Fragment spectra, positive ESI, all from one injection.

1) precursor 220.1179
110.0604 -> 21 (C6H8NO+)
111.0444 -> 22 (C6H7O2+)
128.0707 -> 93 (C6H10NO2+ (loss of C3H8O3))
136.0619 -> 51
146.0812 -> 43 (C6H12NO3+ (loss of C3H6O2))
170.0812 -> 100 (C8H12NO3+ (loss of CH6O2))
188.0917 -> 73 (C8H14NO4+ (loss of CH4O))
202.0862 -> 21
202.1079 -> 19 (C9H16NO4+ (loss of H2O))
220.1185 -> 78 (precursor)
Annotation: Likely formula C9H17NO5 ([M+H]+, ion C9H18NO5+). Class: Organooxygen compounds. It comes off at 111 s.

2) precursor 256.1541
158.0811 -> 3 (C7H12NO3+ (loss of C6H10O))
159.0305 -> 2
178.1226 -> 3 (C11H16NO+ (loss of C2H6O3))
182.1175 -> 5 (C10H16NO2+ (loss of C3H6O2))
196.1329 -> 6 (C11H18NO2+ (loss of C2H4O2))
210.1484 -> 2 (C12H20NO2+ (loss of CH2O2))
220.1327 -> 2 (C13H18NO2+ (loss of 2 H2O))
238.1070 -> 2
238.1435 -> 16 (C13H20NO3+ (loss of H2O))
256.1541 -> 100 (precursor)
Annotation: Ion formula C13H22NO4+; adduct and structure open. It comes off at 111 s.

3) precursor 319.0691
57.0342 -> 42 (C3H5O+)
75.0447 -> 46 (C3H7O2+)
85.0290 -> 5 (C4H5O2+)
93.0551 -> 100 (C3H9O3+)
99.0445 -> 6 (C5H7O2+)
109.0288 -> 20 (C6H5O2+)
110.0367 -> 7
127.0390 -> 24 (C6H7O3+)
191.0007 -> 34 (C6H7O5S+)
209.0116 -> 7 (C6H9O6S+)
Annotation: Likely formula C9H18O10S ([M+H]+, ion C9H19O10S+). It comes off at 112 s.
Chance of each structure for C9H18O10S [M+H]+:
O=S(=O)(O)CC1OC(OCC(O)CO)C(O)C(O)C1O 48%
O=S(=O)(O)CC1OC(OC(CO)CO)C(O)C(O)C1O 12%
none of these 40%

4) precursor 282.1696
182.1540 -> 23 (C11H20NO+)
220.8972 -> 3
220.9154 -> 2
220.9296 -> 3
220.9405 -> 2
236.1279 -> 2 (C13H18NO3+ (loss of C2H6O))
264.1227 -> 3
264.1413 -> 2
264.1588 -> 3
282.1693 -> 100 (precursor)
Annotation: Ion formula C15H24NO4+; adduct and structure open. It comes off at 113 s.

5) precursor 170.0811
82.0657 -> 10 (C5H8N+ (loss of C3H4O3))
83.0497 -> 18 (C5H7O+ (loss of C3H5NO2))
84.0450 -> 10 (C4H6NO+ (loss of C4H6O2))
110.0604 -> 16 (C6H8NO+ (loss of C2H4O2))
111.0444 -> 53 (C6H7O2+ (loss of C2H5NO))
128.0707 -> 100 (C6H10NO2+ (loss of C2H2O))
128.9509 -> 29
146.9613 -> 34
152.0706 -> 11 (C8H10NO2+ (loss of H2O))
170.0811 -> 25 (precursor)
Annotation: Ion formula C8H12NO3+; adduct and structure open. It comes off at 116 s.

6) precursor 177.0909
105.0702 -> 9 (C8H9+ (loss of C3H4O2))
121.1013 -> 62 (C9H13+ (loss of C2O2))
128.9509 -> 11
131.0856 -> 16 (C10H11+ (loss of CH2O2))
133.1012 -> 6 (C10H13+ (loss of CO2))
135.0805 -> 25 (C9H11O+ (loss of C2H2O))
146.9613 -> 13
149.0961 -> 10 (C10H13O+ (loss of CO))
153.9369 -> 10
177.0910 -> 100 (precursor)
Annotation: Ion formula C11H13O2+; adduct and structure open. It comes off at 117 s.

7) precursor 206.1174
100.1124 -> 1
107.0495 -> 2 (C7H7O+ (loss of C5H9NO))
116.0532 -> 1
146.0964 -> 23 (C10H12N+ (loss of C2H4O2))
147.1044 -> 1
160.1121 -> 6 (C11H14N+ (loss of CH2O2))
174.0914 -> 3 (C11H12NO+ (loss of CH4O))
188.0706 -> 2
188.1070 -> 10 (C12H14NO+ (loss of H2O))
206.1176 -> 100 (precursor)
Annotation: Ion formula C12H16NO2+; adduct and structure open. It comes off at 117 s.

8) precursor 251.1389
59.0499 -> 2 (C3H7O+)
138.0547 -> 2 (C7H8NO2+)
191.1178 -> 2 (C11H15N2O+ (loss of C2H4O2))
205.1330 -> 5 (C12H17N2O+ (loss of CH2O2))
207.1487 -> 2 (C12H19N2O+ (loss of CO2))
215.1179 -> 16 (C13H15N2O+ (loss of 2 H2O))
217.0859 -> 17
233.0917 -> 11
233.1283 -> 31 (C13H17N2O2+ (loss of H2O))
251.1383 -> 100 (precursor)
Annotation: Ion formula C13H19N2O3+; adduct and structure open. It comes off at 118 s.
Chance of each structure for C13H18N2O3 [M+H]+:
Cladosin C (major tautomer), CC(C)=C1NC(=O)C(C(=N)C=CCC(C)O)=C1O 20%
none of these 80%

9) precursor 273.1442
70.0658 -> 6 (C4H8N+)
88.0763 -> 19 (C4H10NO+)
213.1231 -> 22 (C10H17N2O3+ (loss of C2H4O2))
214.1073 -> 28 (C10H16NO4+ (loss of C2H5NO))
220.9090 -> 10
220.9266 -> 8
220.9383 -> 10
231.1339 -> 100 (C10H19N2O4+ (loss of C2H2O))
255.1129 -> 6
273.1451 -> 50 (precursor)
Annotation: Ion formula C12H21N2O5+; adduct and structure open. It comes off at 118 s.

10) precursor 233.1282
107.0858 -> 2 (C8H11+)
111.0267 -> 2
187.0867 -> 3 (C11H11N2O+ (loss of C2H6O))
187.1230 -> 5 (C12H15N2+ (loss of CH2O2))
189.1387 -> 2 (C12H17N2+ (loss of CO2))
215.1188 -> 3 (C13H15N2O+ (loss of H2O))
220.9072 -> 3
220.9229 -> 2
220.9344 -> 2
233.1298 -> 100 (precursor)
Annotation: Ion formula C13H17N2O2+; adduct and structure open. It comes off at 119 s.
Chance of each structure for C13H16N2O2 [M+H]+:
Mofebutazone, CCCCC1C(=O)NN(c2ccccc2)C1=O 46%
Pirmagrel, O=C(O)CCCCCc1cccc2cncn12 17%
none of these 37%

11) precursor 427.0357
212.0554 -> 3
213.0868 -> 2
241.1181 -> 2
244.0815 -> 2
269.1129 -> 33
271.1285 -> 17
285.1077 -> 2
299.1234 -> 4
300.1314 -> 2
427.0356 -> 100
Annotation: No annotation. It comes off at 121 s.

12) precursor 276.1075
84.0449 -> 4 (C4H6NO+)
96.0448 -> 4 (C5H6NO+)
98.0605 -> 7 (C5H8NO+)
126.0550 -> 18 (C6H8NO2+)
138.0549 -> 100 (C7H8NO2+)
144.0655 -> 23 (C6H10NO3+)
168.0655 -> 23 (C8H10NO3+)
186.0760 -> 18 (C8H12NO4+ (loss of C3H6O3))
276.1070 -> 8 (precursor)
Annotation: Ion formula C11H18NO7+; adduct and structure open. It comes off at 124 s.

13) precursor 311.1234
84.0450 -> 27 (C4H6NO+)
123.0443 -> 16 (C7H7O2+)
130.0500 -> 16 (C5H8NO3+ (*C(=O)CCC(N)C(=O)O))
136.0757 -> 85 (C8H10NO+ tyrosine immonium)
165.0546 -> 100 (C9H9O3+ (*C(Cc1ccc(O)cc1)C(=O)O))
182.0811 -> 100 (C9H12NO3+ (*NC(Cc1ccc(O)cc1)C(=O)O))
202.0862 -> 14 (C12H12NO2+)
248.0916 -> 13 (C13H14NO4+ (loss of CH5NO2))
294.0968 -> 16 (C14H16NO6+ (loss of NH3))
311.1236 -> 41 (precursor)
Annotation: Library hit: Glutamyltyrosine; C14H18N2O6; [M+H]+; NC(CCC(=O)NC(Cc1ccc(O)cc1)C(=O)O)C(=O)O. It comes off at 125 s.

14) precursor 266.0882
136.0618 -> 20 (C5H6N5+)
162.0773 -> 18
188.0567 -> 23 (C8H6N5O+ (loss of C2H6O3))
192.0515 -> 4 (C7H6N5O2+ (loss of C3H6O2))
206.0672 -> 17 (C8H8N5O2+ (loss of C2H4O2))
220.0828 -> 12 (C9H10N5O2+ (loss of CH2O2))
234.0622 -> 4 (C9H8N5O3+ (loss of CH4O))
248.0777 -> 6 (C10H10N5O3+ (loss of H2O))
248.1276 -> 7
266.0882 -> 100 (precursor)
Annotation: Likely formula C10H11N5O4 ([M+H]+, ion C10H12N5O4+). Class: Carboxylic acids and derivatives. It comes off at 126 s.

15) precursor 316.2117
62.0608 -> 5 (C2H8NO+)
81.0705 -> 4 (C6H9+)
84.0814 -> 3
102.0917 -> 100 (C5H12NO+)
115.0392 -> 3
123.1170 -> 23 (C9H15+)
128.1071 -> 4
316.2113 -> 83 (precursor)
Annotation: Likely formula C16H29NO5 ([M+H]+, ion C16H30NO5+). Class: Fatty Acyls. It comes off at 127 s.
Chance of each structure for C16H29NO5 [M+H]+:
COC(=O)CCC(=O)OCCN1C(C)(C)CC(O)CC1(C)C 11%
CC1(C)CC(OC(=O)CCCC(=O)O)CC(C)(C)N1CCO (in silico) 3%
COC(=O)CCC(=O)OC1CC(C)(C)N(CCO)C(C)(C)C1 (in silico) 3%
none of these 83%

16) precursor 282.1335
74.0243 -> 6 (C2H4NO2+)
131.0492 -> 9 (C9H7O+)
149.0597 -> 7 (C9H9O2+)
151.0754 -> 5 (C9H11O2+)
178.0862 -> 7 (C10H12NO2+)
194.1176 -> 7 (C11H16NO2+ (loss of C3H4O3))
220.0967 -> 10 (C12H14NO3+ (loss of C2H6O2))
224.0917 -> 9 (C11H14NO4+ (loss of C3H6O))
236.1280 -> 20 (C13H18NO3+ (loss of CH2O2))
282.1331 -> 100 (precursor)
Annotation: Likely formula C14H19NO5 ([M+H]+, ion C14H20NO5+). It comes off at 127 s.
Chance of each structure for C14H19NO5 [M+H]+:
CC(=O)CC(C)NC(Cc1ccc(O)c(O)c1)C(=O)O 10%
none of these 90%

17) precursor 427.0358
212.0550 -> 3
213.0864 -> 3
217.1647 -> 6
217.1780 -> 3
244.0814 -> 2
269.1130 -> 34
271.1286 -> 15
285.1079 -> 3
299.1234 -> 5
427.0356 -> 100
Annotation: Unknown. It comes off at 128 s.

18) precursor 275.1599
72.0814 -> 78 (C4H10N+)
84.0449 -> 29 (C4H6NO+)
132.1019 -> 100 (C6H14NO2+)
139.0865 -> 22 (C7H11N2O+)
144.0655 -> 17 (C6H10NO3+)
181.0970 -> 14 (C9H13N2O2+ (loss of C3H10O3))
198.1124 -> 13 (C10H16NO3+ (loss of C2H7NO2))
257.1281 -> 20
258.1336 -> 17 (C12H20NO5+ (loss of NH3))
275.1601 -> 39 (precursor)
Annotation: Likely formula C12H22N2O5 ([M+H]+, ion C12H23N2O5+). Class: Carboxylic acids and derivatives. It comes off at 128 s.
Chance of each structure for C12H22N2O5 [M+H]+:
COC(=O)C(N)CCC(=O)NC(C(=O)OC)C(C)C (in silico) 14%
none of these 86%

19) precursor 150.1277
91.0547 -> 19 (C7H7+ (loss of C3H9N))
105.0702 -> 1 (C8H9+ (loss of C2H7N))
119.0857 -> 14 (C9H11+ (loss of CH5N))
121.0886 -> 1
122.0194 -> 1
150.1277 -> 100 (precursor)
Annotation: Ion formula C10H16N+; adduct and structure open. Class: Benzene and substituted derivatives. It comes off at 131 s.

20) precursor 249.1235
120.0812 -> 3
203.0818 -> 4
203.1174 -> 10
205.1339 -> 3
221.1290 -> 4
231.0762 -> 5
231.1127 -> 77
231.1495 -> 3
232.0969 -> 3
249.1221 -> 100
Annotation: No annotation. It comes off at 132 s.

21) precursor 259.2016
69.0705 -> 4 (C5H9+)
96.0811 -> 3 (C6H10N+)
114.0916 -> 29 (C6H12NO+)
129.0910 -> 7 (C7H13O2+)
146.1175 -> 24 (C7H16NO2+)
218.0787 -> 13
227.1749 -> 5 (C12H23N2O2+ (loss of CH4O))
231.1125 -> 6
242.1749 -> 51 (C13H24NO3+ (loss of NH3))
259.2014 -> 100 (precursor)
Annotation: Likely formula C13H26N2O3 ([M+H]+, ion C13H27N2O3+). Class: Fatty Acyls. It comes off at 136 s.
Chance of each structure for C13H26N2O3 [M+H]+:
methyl 6-(6-aminohexanoylamino)hexanoate, COC(=O)CCCCCNC(=O)CCCCCN (in silico) 14%
none of these 86%

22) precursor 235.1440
203.1178 -> 94 (C12H15N2O+ (loss of CH4O))
217.1332 -> 11 (C13H17N2O+ (loss of H2O))
235.1434 -> 100 (precursor)
Annotation: Ion formula C13H19N2O2+; adduct and structure open. It comes off at 136 s.

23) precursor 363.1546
257.0918 -> 5 (C14H13N2O3+)
299.1025 -> 3
303.1336 -> 25 (C16H19N2O4+ (loss of C2H4O2))
331.1285 -> 100 (C17H19N2O5+ (loss of CH4O))
345.1086 -> 3
345.1446 -> 5 (C18H21N2O5+ (loss of H2O))
363.1551 -> 92 (precursor)
Annotation: Likely formula C18H22N2O6 ([M+H]+, ion C18H23N2O6+). It comes off at 138 s.

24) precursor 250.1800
58.0658 -> 2 (C3H8N+)
91.0547 -> 19 (C7H7+)
158.1175 -> 11 (C8H16NO2+ (loss of C7H8))
204.1018 -> 3
218.1537 -> 6 (C14H20NO+ (loss of CH4O))
220.9297 -> 3
232.0965 -> 5
232.1164 -> 2
232.1329 -> 6
250.1799 -> 100 (precursor)
Annotation: Ion formula C15H24NO2+; adduct and structure open. It comes off at 140 s.
Chance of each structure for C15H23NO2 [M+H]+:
6-(1-phenylpropan-2-ylamino)hexanoic acid, CC(Cc1ccccc1)NCCCCCC(=O)O 23%
6-[benzyl(ethyl)amino]hexanoic acid, CCN(CCCCCC(=O)O)Cc1ccccc1 19%
8-(benzylamino)octanoic acid, O=C(O)CCCCCCCNCc1ccccc1 7%
none of these 51%

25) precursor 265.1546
55.0550 -> 5 (C4H7+)
72.0814 -> 100 (C4H10N+ valine immonium)
120.0810 -> 8 (C8H10N+ phenylalanine immonium)
166.0862 -> 19 (C9H12NO2+ (*NC(Cc1ccccc1)C(=O)O))
247.1070 -> 6
265.1542 -> 22 (precursor)
Annotation: C14H20N2O3, seen as [M+H]+. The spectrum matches Valylphenylalanine, CC(C)C(N)C(=O)NC(Cc1ccccc1)C(=O)O (MSI level 2). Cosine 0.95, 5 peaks. It comes off at 141 s.

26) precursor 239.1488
89.0602 -> 100 (C4H9O2+)
133.0860 -> 48 (C6H13O3+)
151.0966 -> 4 (C6H15O4+ (loss of C4H8O2))
177.1121 -> 6 (C8H17O4+ (loss of C2H6O2))
195.1225 -> 3
239.1492 -> 17 (precursor)
Annotation: Ion formula C10H23O6+; adduct and structure open. It comes off at 143 s.

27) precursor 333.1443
219.1927 -> 3
241.0969 -> 10 (C14H13N2O2+ (loss of C3H8O3))
242.1048 -> 4
283.1073 -> 3
287.1394 -> 4
301.1182 -> 3
315.1337 -> 100 (C17H19N2O4+ (loss of H2O))
333.1443 -> 78 (precursor)
Annotation: Likely formula C17H20N2O5 ([M+H]+, ion C17H21N2O5+). It comes off at 144 s.

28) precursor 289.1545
229.1336 -> 5 (C14H17N2O+ (loss of C2H4O2))
257.1282 -> 100 (C15H17N2O2+ (loss of CH4O))
289.1544 -> 49 (precursor)
Annotation: Ion formula C16H21N2O3+; adduct and structure open. It comes off at 145 s.

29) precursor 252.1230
193.0717 -> 4
206.0811 -> 4 (C11H12NO3+ (loss of C2H6O))
206.1176 -> 4
215.2184 -> 15
216.1019 -> 10 (C13H14NO2+ (loss of 2 H2O))
234.0770 -> 4
234.1123 -> 100 (C13H16NO3+ (loss of H2O))
234.1476 -> 3
252.1225 -> 43 (precursor)
Annotation: Likely formula C13H17NO4 ([M+H]+, ion C13H18NO4+). It comes off at 145 s.

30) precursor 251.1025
109.1015 -> 11 (C8H13+)
140.0706 -> 3
186.9584 -> 4
204.9690 -> 4
205.0973 -> 4
209.9743 -> 4
215.0814 -> 21 (C12H11N2O2+ (loss of 2 H2O))
233.0919 -> 100 (C12H13N2O3+ (loss of H2O))
233.1274 -> 5
251.1024 -> 99 (precursor)
Annotation: Ion formula C12H15N2O4+; adduct and structure open. It comes off at 146 s.

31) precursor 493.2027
84.0450 -> 4
98.0604 -> 5 (C5H8NO+)
126.0551 -> 26 (C6H8NO2+)
138.0549 -> 100 (C7H8NO2+)
144.0655 -> 20 (C6H10NO3+)
168.0654 -> 39 (C8H10NO3+)
186.0761 -> 43 (C8H12NO4+)
204.0866 -> 70 (C8H14NO5+)
217.0591 -> 11 (C8H11NO6+•)
290.1232 -> 5 (C12H20NO7+)
Annotation: Likely formula C20H32N2O12 ([M+H]+, ion C20H33N2O12+). It comes off at 147 s.

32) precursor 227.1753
69.0705 -> 1 (C5H9+)
79.0548 -> 1
96.0812 -> 11 (C6H10N+)
113.1076 -> 2 (C6H13N2+)
114.0916 -> 10 (C6H12NO+)
115.0756 -> 1
209.1647 -> 18 (C12H21N2O+ (loss of H2O))
227.1751 -> 100 (precursor)
Annotation: Ion formula C12H23N2O2+; adduct and structure open. It comes off at 149 s.

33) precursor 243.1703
70.0658 -> 54 (C4H8N+)
86.0970 -> 31 (C5H12N+)
130.0863 -> 100 (C6H12NO2+)
166.1226 -> 7 (C10H16NO+ (loss of C2H7NO2))
181.0858 -> 7
201.9924 -> 11
220.0028 -> 12
220.9037 -> 5
225.1591 -> 8
243.1699 -> 49 (precursor)
Annotation: Likely formula C12H22N2O3 ([M+H]+, ion C12H23N2O3+). It comes off at 149 s.

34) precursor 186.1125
85.0654 -> 6 (C5H9O+)
111.0808 -> 34 (C7H11O+ (loss of C2H5NO2))
113.0601 -> 4 (C6H9O2+ (loss of C3H7NO))
126.0551 -> 10 (C6H8NO2+ (loss of C3H8O))
126.0915 -> 5 (C7H12NO+ (loss of C2H4O2))
137.0597 -> 10 (C8H9O2+ (loss of CH7NO))
144.0656 -> 4 (C6H10NO3+ (loss of C3H6))
155.0703 -> 10 (C8H11O3+ (loss of CH5N))
168.1019 -> 66 (C9H14NO2+ (loss of H2O))
186.1125 -> 100 (precursor)
Annotation: Ion formula C9H16NO3+; adduct and structure open. It comes off at 149 s.

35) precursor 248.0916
202.0865 -> 4 (C12H12NO2+ (loss of CH2O2))
204.1128 -> 3
230.0812 -> 54 (C13H12NO3+ (loss of H2O))
230.1168 -> 4
230.1543 -> 2
248.0915 -> 100 (precursor)
Annotation: Ion formula C13H14NO4+; adduct and structure open. It comes off at 149 s.

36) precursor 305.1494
220.9140 -> 3
259.1441 -> 76 (C15H19N2O2+ (loss of CH2O2))
273.1234 -> 5 (C15H17N2O3+ (loss of CH4O))
287.1032 -> 4
287.1392 -> 9 (C16H19N2O3+ (loss of H2O))
305.1493 -> 100 (precursor)
Annotation: Ion formula C16H21N2O4+; adduct and structure open. It comes off at 155 s.

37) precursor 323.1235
205.0970 -> 5 (C11H13N2O2+)
217.8490 -> 5
237.1233 -> 9 (C12H17N2O3+ (loss of C3H2O3))
277.1187 -> 5 (C14H17N2O4+ (loss of CH2O2))
287.1027 -> 15 (C15H15N2O4+ (loss of 2 H2O))
287.1390 -> 6
291.0977 -> 5 (C14H15N2O5+ (loss of CH4O))
305.1133 -> 28 (C15H17N2O5+ (loss of H2O))
305.1496 -> 9
323.1240 -> 100 (precursor)
Annotation: Likely formula C15H18N2O6 ([M+H]+, ion C15H19N2O6+). It comes off at 157 s.

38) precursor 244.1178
69.0705 -> 5 (C5H9+)
86.0970 -> 10 (C5H12N+)
142.0499 -> 20 (C6H8NO3+)
166.1230 -> 6 (C10H16NO+ (loss of CH2O4))
169.0859 -> 23 (C9H13O3+ (loss of C2H5NO2))
184.1333 -> 47
198.1125 -> 59 (C10H16NO3+ (loss of CH2O2))
208.1334 -> 4
226.1071 -> 4 (C11H16NO4+ (loss of H2O))
244.1179 -> 100 (precursor)
Annotation: Ion formula C11H18NO5+; adduct and structure open. It comes off at 157 s.

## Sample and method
Study organism: Synechococcus and Environmental
Instrument: Q-Exactive HF
Preparation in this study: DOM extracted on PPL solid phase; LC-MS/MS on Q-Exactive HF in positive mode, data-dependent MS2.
Study design: An interlaboratory comparison of dissolved organic matter (DOM) samples analysed by LC-MS/MS in one lab. Samples include environmental and Synechococcus-derived DOM extracts, with dilution or mixing series, plus blanks and a QC mix.
Method: Q-Exactive HF, positive mode, MS2
Project: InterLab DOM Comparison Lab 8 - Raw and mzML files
